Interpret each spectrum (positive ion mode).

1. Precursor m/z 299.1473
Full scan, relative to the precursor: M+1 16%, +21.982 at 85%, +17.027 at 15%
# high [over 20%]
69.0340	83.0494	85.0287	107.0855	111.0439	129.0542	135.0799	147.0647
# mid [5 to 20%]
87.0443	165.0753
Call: Ion C15H23O6+, likely [M+H]+ of C15H22O6; structure open. RT 554 s. CE 30.
Structure candidates for C15H22O6 [M+H]+, most likely first: 0.14 Cc1ccc(C2OCC(O)C(C(O)C(O)CO)O2)cc1C; 0.11 Cc1ccc(C2OC(CO)C(O)C(C(O)CO)O2)cc1C; 0.05 Cc1ccc(C2OCC(O)C(C(O)C(O)CO)O2)c(C)c1; 0.70 something else
Annotated peaks: m/z 165.0753 C6H13O5+; m/z 147.0647 C6H11O4+; m/z 135.0799 C9H11O+; m/z 129.0542 C6H9O3+; m/z 111.0439 C6H7O2+; m/z 107.0855 C8H11+; m/z 87.0443 C4H7O2+; m/z 85.0287 C4H5O2+; m/z 83.0494 C5H7O+; m/z 69.0340 C4H5O+

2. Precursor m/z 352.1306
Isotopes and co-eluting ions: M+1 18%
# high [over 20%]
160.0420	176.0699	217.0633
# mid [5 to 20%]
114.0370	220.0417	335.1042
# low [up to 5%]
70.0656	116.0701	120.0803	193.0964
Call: Ion formula C16H22N3O4S+; adduct and structure open. RT 555 s. CE 30.
Annotated peaks: m/z 335.1042 C16H19N2O4S+ (NH3 lost); m/z 220.0417 C11H10NO2S+; m/z 217.0633 C8H13N2O3S+; m/z 193.0964 C10H13N2O2+; m/z 176.0699 C10H10NO2+; m/z 160.0420 C6H10NO2S+; m/z 120.0803 C8H10N+; m/z 116.0701 C5H10NO2+; m/z 114.0370 C5H8NS+; m/z 70.0656 C4H8N+

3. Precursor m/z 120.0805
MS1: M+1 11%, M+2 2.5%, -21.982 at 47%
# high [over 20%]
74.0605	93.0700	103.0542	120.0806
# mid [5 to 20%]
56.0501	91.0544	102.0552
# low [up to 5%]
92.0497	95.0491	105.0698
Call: Ion formula C8H10N+; adduct and structure open. May be an in-source fragment. RT 556 s. CE 30.
Annotated peaks: m/z 120.0806 C8H10N+ (precursor); m/z 103.0542 C8H7+ (NH3 lost); m/z 93.0700 C7H9+ (HCN lost); m/z 92.0497 C6H6N+ (C2H4 lost); m/z 91.0544 C7H7+ (CH3N lost); m/z 56.0501 C3H6N+ (C5H4 lost)

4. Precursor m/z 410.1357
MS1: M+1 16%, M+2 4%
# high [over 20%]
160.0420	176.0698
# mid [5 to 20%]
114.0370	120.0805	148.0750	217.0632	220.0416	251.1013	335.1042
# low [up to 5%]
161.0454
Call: Ion C18H24N3O6S+, likely [M+H]+ of C18H23N3O6S; structure open. RT 557 s. CE 30.
Structure candidates for C18H23N3O6S [M+H]+, most likely first: 0.22 CC1(C)SC(C(NC(=O)Cc2ccccc2)C(=O)NCC(=O)O)NC1C(=O)O (in silico); 0.78 something else
Annotated peaks: m/z 251.1013 C12H15N2O4+; m/z 220.0416 C11H10NO2S+; m/z 176.0698 C10H10NO2+; m/z 160.0420 C6H10NO2S+; m/z 148.0750 C9H10NO+; m/z 120.0805 C8H10N+; m/z 114.0370 C5H8NS+

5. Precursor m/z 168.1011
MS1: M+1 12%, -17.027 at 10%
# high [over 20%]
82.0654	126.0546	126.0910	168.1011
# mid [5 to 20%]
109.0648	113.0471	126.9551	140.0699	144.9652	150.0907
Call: Ion formula C9H14NO2+; adduct and structure open. RT 558 s. CE 30.
Annotated peaks: m/z 168.1011 C9H14NO2+ (precursor); m/z 150.0907 C9H12NO+ (H2O lost); m/z 140.0699 C7H10NO2+ (C2H4 lost); m/z 126.0910 C7H12NO+ (C2H2O lost); m/z 126.0546 C6H8NO2+ (C3H6 lost); m/z 109.0648 C7H9O+ (C2H5NO lost); m/z 82.0654 C5H8N+ (C4H6O2 lost)

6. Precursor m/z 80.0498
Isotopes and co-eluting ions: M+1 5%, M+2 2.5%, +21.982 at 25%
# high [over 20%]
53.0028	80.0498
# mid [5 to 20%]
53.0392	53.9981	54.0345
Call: No annotation. RT 559 s. CE 30.

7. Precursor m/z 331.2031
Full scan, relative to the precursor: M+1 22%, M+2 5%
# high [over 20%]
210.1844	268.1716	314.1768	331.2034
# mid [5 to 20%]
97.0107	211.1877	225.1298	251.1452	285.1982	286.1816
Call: Ion formula C16H31N2O3S+; adduct and structure open. Class: Carboxylic acids and derivatives. RT 561 s. CE 30.
Annotated peaks: m/z 331.2034 C16H31N2O3S+ (precursor); m/z 314.1768 C16H28NO3S+ (NH3 lost); m/z 285.1982 C15H29N2OS+ (CH2O2 lost); m/z 268.1716 C15H26NOS+ (CH5NO2 lost); m/z 251.1452 C15H23OS+ (CH8N2O2 lost); m/z 225.1298 C13H21OS+; m/z 210.1844 C13H24NO+; m/z 97.0107 C5H5S+

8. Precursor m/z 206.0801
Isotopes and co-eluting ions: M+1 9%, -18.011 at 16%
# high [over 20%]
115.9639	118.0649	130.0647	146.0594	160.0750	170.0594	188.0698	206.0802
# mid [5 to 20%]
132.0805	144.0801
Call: Indolelactic acid, C11H11NO3, [M+H]+, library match (level 2). SMILES O=C(O)C(O)Cc1c[nH]c2ccccc12. RT 563 s. CE 30.
Annotated peaks: m/z 206.0802 C11H12NO3+ (precursor); m/z 188.0698 C11H10NO2+ (H2O lost); m/z 170.0594 C11H8NO+ (2 H2O lost); m/z 160.0750 C10H10NO+ (CH2O2 lost); m/z 146.0594 C9H8NO+ (C2H4O2 lost); m/z 144.0801 C10H10N+ (CH2O3 lost); m/z 132.0805 C9H10N+ from *Cc1c[nH]c2ccccc12; m/z 130.0647 C9H8N+ indolylmethyl (quinolinium); m/z 118.0649 C8H8N+ from *c1c[nH]c2ccccc12

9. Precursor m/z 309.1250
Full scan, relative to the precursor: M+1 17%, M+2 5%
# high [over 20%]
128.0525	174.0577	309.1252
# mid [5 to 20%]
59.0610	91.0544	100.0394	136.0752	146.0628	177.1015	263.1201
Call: Ion formula C15H21N2O3S+; adduct and structure open. RT 564 s. CE 30.
Annotated peaks: m/z 309.1252 C15H21N2O3S+ (precursor); m/z 263.1201 C14H19N2OS+ (CH2O2 lost); m/z 177.1015 C10H13N2O+; m/z 174.0577 C7H12NO2S+; m/z 146.0628 C6H12NOS+; m/z 136.0752 C8H10NO+; m/z 128.0525 C6H10NS+; m/z 100.0394 C4H6NO2+; m/z 91.0544 C7H7+; m/z 59.0610 C2H7N2+

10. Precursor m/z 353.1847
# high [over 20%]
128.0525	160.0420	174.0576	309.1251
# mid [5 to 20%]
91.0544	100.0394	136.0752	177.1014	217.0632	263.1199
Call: Ion formula C16H30N2NaO3S+; adduct and structure open. This ion alone may not settle the call. RT 564 s. CE 30.
Annotated peaks: m/z 217.0632 C8H13N2O3S+; m/z 177.1014 C10H13N2O+; m/z 174.0576 C7H12NO2S+; m/z 160.0420 C6H10NO2S+; m/z 136.0752 C8H10NO+; m/z 128.0525 C6H10NS+; m/z 100.0394 C4H6NO2+; m/z 91.0544 C7H7+

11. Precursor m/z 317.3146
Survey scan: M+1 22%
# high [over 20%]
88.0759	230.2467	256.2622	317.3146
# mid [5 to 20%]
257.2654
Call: Level 4: C18H40N2O2 | [M+H]+. RT 566 s. CE 30.
Annotated peaks: m/z 317.3146 C18H41N2O2+ (precursor); m/z 256.2622 C16H34NO+ (C2H7NO lost); m/z 230.2467 C14H32NO+ (C4H9NO lost); m/z 88.0759 C4H10NO+

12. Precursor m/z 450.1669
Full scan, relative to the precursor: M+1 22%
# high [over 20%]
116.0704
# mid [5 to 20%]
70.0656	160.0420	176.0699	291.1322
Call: Ion C21H28N3O6S+, likely [M+H]+ of C21H27N3O6S; structure open. Class: Carboxylic acids and derivatives. RT 569 s. CE 30.
Structure candidates for C21H27N3O6S [M+H]+, most likely first: 0.23 CC1(C)SC(C(NC(=O)Cc2ccccc2)C(=O)N2CCCC2C(=O)O)NC1C(=O)O (in silico); 0.77 something else
Annotated peaks: m/z 176.0699 C10H10NO2+; m/z 160.0420 C6H10NO2S+; m/z 116.0704 C5H10NO2+; m/z 70.0656 C4H8N+

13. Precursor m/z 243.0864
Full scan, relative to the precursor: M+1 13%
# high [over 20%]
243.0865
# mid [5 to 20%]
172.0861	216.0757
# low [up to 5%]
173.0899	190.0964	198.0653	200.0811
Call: Neutral formula C12H10N4O2 ([M+H]+); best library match lumichrome, SMILES n1c2cc(C)c(C)cc2nc2[nH]c(=O)[nH]c(=O)c12. No standard was run, so an isomer is possible. RT 570 s. CE 30.
Annotated peaks: m/z 243.0865 C12H11N4O2+ (precursor); m/z 216.0757 C11H10N3O2+ (HCN lost); m/z 200.0811 C11H10N3O+ (HNCO lost); m/z 198.0653 C11H8N3O+ (CH3NO lost); m/z 172.0861 C10H10N3+ (C2HNO2 lost)

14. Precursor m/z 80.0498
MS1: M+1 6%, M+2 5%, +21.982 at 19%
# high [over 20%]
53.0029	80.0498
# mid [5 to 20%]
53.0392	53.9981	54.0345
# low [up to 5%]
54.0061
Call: No confident match or formula. RT 570 s. CE 30.

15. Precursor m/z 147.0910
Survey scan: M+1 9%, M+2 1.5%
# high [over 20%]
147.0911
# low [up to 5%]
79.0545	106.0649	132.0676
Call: Ion formula C9H11N2+; adduct and structure open. RT 574 s. CE 30.
Annotated peaks: m/z 147.0911 C9H11N2+ (precursor); m/z 132.0676 C8H8N2+•; m/z 106.0649 C7H8N+ (C2H3N lost); m/z 79.0545 C6H7+ (C3H4N2 lost)

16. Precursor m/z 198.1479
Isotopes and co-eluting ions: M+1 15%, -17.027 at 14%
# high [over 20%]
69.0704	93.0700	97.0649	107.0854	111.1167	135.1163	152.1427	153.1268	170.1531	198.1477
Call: Ion formula C11H20NO2+; adduct and structure open. RT 576 s. CE 30.
Annotated peaks: m/z 198.1477 C11H20NO2+ (precursor); m/z 170.1531 C10H20NO+ (CO lost); m/z 153.1268 C10H17O+ (CH3NO lost); m/z 152.1427 C10H18N+ (CH2O2 lost); m/z 135.1163 C10H15+ (CH5NO2 lost); m/z 111.1167 C8H15+ (C3H5NO2 lost); m/z 107.0854 C8H11+ (C3H9NO2 lost); m/z 97.0649 C6H9O+; m/z 93.0700 C7H9+; m/z 69.0704 C5H9+

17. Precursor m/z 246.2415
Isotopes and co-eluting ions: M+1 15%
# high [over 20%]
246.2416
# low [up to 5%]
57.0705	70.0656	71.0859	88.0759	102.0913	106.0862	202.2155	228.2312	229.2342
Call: Ion formula C14H32NO2+; adduct and structure open. RT 578 s. CE 30.
Annotated peaks: m/z 246.2416 C14H32NO2+ (precursor); m/z 228.2312 C14H30NO+ (H2O lost); m/z 202.2155 C12H28NO+ (C2H4O lost); m/z 71.0859 C5H11+; m/z 57.0705 C4H9+

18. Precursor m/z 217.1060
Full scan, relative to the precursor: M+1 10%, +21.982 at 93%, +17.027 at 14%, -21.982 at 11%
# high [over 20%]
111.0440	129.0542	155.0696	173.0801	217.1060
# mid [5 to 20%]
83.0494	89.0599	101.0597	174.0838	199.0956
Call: Ion formula C10H17O5+; adduct and structure open. RT 579 s. CE 30.
Annotated peaks: m/z 217.1060 C10H17O5+ (precursor); m/z 199.0956 C10H15O4+ (H2O lost); m/z 173.0801 C8H13O4+ (C2H4O lost); m/z 155.0696 C8H11O3+ (C2H6O2 lost); m/z 129.0542 C6H9O3+ (C4H8O2 lost); m/z 111.0440 C6H7O2+; m/z 101.0597 C5H9O2+; m/z 89.0599 C4H9O2+; m/z 83.0494 C5H7O+

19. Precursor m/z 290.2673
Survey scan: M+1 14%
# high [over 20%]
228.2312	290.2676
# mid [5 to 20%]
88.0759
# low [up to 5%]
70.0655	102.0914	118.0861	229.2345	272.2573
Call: Ion C16H36NO3+, likely [M+H]+ of C16H35NO3; structure open. RT 582 s. CE 30.
Structure candidates for C16H35NO3 [M+H]+, most likely first: 0.23 N,N-bis(2-hydroxyethyl)dodecan-1-amine oxide, CCCCCCCCCCCC[N+]([O-])(CCO)CCO; 0.21 2-[decyl-[2-(2-hydroxyethoxy)ethyl]amino]ethanol, CCCCCCCCCCN(CCO)CCOCCO; 0.05 1-[bis(2-hydroxyethyl)amino]dodecan-2-ol, CCCCCCCCCCC(O)CN(CCO)CCO; 0.51 something else
Annotated peaks: m/z 290.2676 C16H36NO3+ (precursor); m/z 272.2573 C16H34NO2+ (H2O lost); m/z 228.2312 C14H30NO+ (C2H6O2 lost); m/z 118.0861 C5H12NO2+; m/z 102.0914 C5H12NO+; m/z 88.0759 C4H10NO+; m/z 70.0655 C4H8N+

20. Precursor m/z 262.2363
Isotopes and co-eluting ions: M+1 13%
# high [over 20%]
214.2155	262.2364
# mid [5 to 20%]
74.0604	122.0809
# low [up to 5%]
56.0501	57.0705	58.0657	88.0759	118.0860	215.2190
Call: Ion formula C14H32NO3+; adduct and structure open. RT 583 s. CE 30.
Annotated peaks: m/z 262.2364 C14H32NO3+ (precursor); m/z 214.2155 C13H28NO+ (CH4O2 lost); m/z 122.0809 C4H12NO3+; m/z 118.0860 C5H12NO2+; m/z 88.0759 C4H10NO+; m/z 74.0604 C3H8NO+; m/z 58.0657 C3H8N+; m/z 57.0705 C4H9+; m/z 56.0501 C3H6N+

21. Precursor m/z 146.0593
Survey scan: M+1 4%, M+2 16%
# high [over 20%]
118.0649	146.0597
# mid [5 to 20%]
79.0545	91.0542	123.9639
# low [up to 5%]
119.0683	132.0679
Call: Ion formula C9H8NO+; adduct and structure open. RT 585 s. CE 30.
Annotated peaks: m/z 146.0597 C9H8NO+ (precursor); m/z 118.0649 C8H8N+ (CO lost); m/z 91.0542 C7H7+ (C2HNO lost); m/z 79.0545 C6H7+ (C3HNO lost)

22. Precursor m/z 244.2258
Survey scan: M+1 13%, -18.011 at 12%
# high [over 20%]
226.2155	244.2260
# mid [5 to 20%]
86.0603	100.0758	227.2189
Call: Ion C14H30NO2+, likely [M+H]+ of C14H29NO2; structure open. RT 587 s. CE 30.
Annotated peaks: m/z 244.2260 C14H30NO2+ (precursor); m/z 226.2155 C14H28NO+ (H2O lost); m/z 100.0758 C5H10NO+; m/z 86.0603 C4H8NO+

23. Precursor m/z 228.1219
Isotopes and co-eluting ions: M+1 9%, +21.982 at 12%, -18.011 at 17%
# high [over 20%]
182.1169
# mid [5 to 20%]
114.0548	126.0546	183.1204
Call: Ion C11H18NO4+, likely [M+H]+ of C11H17NO4; structure open. RT 587 s. CE 30.
Structure candidates for C11H17NO4 [M+H]+, most likely first: 0.15 2-(2,6-dioxopiperidin-1-yl)-4-methylpentanoic acid, CC(C)CC(C(=O)O)N1C(=O)CCCC1=O; 0.14 2-(2,6-dioxopiperidin-1-yl)-3-methylpentanoic acid, CCC(C)C(C(=O)O)N1C(=O)CCCC1=O; 0.08 2-(2,6-dioxopiperidin-1-yl)hexanoic acid, CCCCC(C(=O)O)N1C(=O)CCCC1=O; 0.63 something else
Annotated peaks: m/z 182.1169 C10H16NO2+ (CH2O2 lost); m/z 126.0546 C6H8NO2+; m/z 114.0548 C5H8NO2+

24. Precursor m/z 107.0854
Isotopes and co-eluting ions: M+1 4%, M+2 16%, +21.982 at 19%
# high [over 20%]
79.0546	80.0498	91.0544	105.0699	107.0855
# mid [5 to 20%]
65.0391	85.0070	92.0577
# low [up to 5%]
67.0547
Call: Ion formula C8H11+; adduct and structure open. RT 588 s. CE 30.
Structure candidates for C8H12O [M+H-H2O]+, most likely first: 0.07 2,5-dimethylcyclohexa-2,4-dien-1-ol, CC1=CC=C(C)C(O)C1; 0.06 1,5-dimethylcyclohexa-2,4-dien-1-ol, CC1=CC=CC(C)(O)C1; 0.05 1,4-dimethylcyclohexa-2,4-dien-1-ol, CC1=CCC(C)(O)C=C1; 0.82 something else
Annotated peaks: m/z 107.0855 C8H11+ (precursor); m/z 91.0544 C7H7+ (CH4 lost); m/z 79.0546 C6H7+ (C2H4 lost); m/z 67.0547 C5H7+ (C3H4 lost); m/z 65.0391 C5H5+ (C3H6 lost)

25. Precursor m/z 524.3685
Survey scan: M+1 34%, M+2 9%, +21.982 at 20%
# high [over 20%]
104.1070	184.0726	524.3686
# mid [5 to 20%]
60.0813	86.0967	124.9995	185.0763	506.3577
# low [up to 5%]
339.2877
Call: Level 3: LPC 18:0 | C26H54NO7P | [M+H]+. The spectrum gives chain length, not branching or attachment site. RT 593 s. CE 30.
Annotated peaks: m/z 524.3686 C26H55NO7P+ (precursor); m/z 339.2877 C21H39O3+; m/z 184.0726 C5H15NO4P+; m/z 124.9995 C2H6O4P+; m/z 104.1070 C5H14NO+; m/z 86.0967 C5H12N+; m/z 60.0813 C3H10N+

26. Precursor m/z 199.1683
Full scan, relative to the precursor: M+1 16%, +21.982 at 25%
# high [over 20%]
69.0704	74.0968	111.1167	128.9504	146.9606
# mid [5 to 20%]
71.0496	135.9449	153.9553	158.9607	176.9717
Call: Ion C12H23O2+, likely [M+H]+ of C12H22O2; structure open. RT 593 s. CE 30.
Annotated peaks: m/z 111.1167 C8H15+ (C4H8O2 lost); m/z 71.0496 C4H7O+; m/z 69.0704 C5H9+

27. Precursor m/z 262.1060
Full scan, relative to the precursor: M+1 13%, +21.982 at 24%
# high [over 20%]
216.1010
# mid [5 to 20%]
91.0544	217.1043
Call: Ion C14H16NO4+, likely [M+H]+ of C14H15NO4; structure open. RT 596 s. CE 30.
Annotated peaks: m/z 216.1010 C13H14NO2+ (CH2O2 lost); m/z 91.0544 C7H7+

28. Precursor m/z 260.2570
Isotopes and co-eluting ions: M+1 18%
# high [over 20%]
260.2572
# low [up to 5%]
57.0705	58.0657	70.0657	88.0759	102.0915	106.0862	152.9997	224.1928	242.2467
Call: Ion formula C15H34NO2+; adduct and structure open. Class: Fatty Acyls. RT 597 s. CE 30.
Annotated peaks: m/z 260.2572 C15H34NO2+ (precursor); m/z 242.2467 C15H32NO+ (H2O lost); m/z 57.0705 C4H9+

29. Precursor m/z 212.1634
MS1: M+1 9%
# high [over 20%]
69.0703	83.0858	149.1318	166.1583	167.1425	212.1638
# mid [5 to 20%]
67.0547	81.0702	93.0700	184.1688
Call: Level 3: related to the [M+H-H2O]+ ion of Dodecanedioic acid, O=C(O)CCCCCCCCCCC(=O)O, with +HN -O (-0.9840 Da). (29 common, 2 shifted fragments) Ion formula C12H22NO2+. The formula is firmer than the structure. RT 599 s. CE 30.
Annotated peaks: m/z 212.1638 C12H22NO2+ (precursor); m/z 167.1425 C11H19O+ (CH3NO lost); m/z 166.1583 C11H20N+ (CH2O2 lost); m/z 149.1318 C11H17+ (CH5NO2 lost); m/z 93.0700 C7H9+; m/z 83.0858 C6H11+; m/z 81.0702 C6H9+; m/z 69.0703 C5H9+; m/z 67.0547 C5H7+

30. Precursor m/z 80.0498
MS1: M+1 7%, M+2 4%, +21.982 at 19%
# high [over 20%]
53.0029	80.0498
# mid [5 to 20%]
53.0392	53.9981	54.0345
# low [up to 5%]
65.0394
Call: Unknown. RT 599 s. CE 30.

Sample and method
Species: Homo sapiens
Run details: time: 72 h pyruvate deprivation; treatment: nicotinamide 10 mM for 6 h, then pyruvate deprivation; method: positive mode, HSS T3 reversed phase; strain: RKO; genotype: SIRT3 knockdown (shSIRT3); material: colorectal cancer cells
Study: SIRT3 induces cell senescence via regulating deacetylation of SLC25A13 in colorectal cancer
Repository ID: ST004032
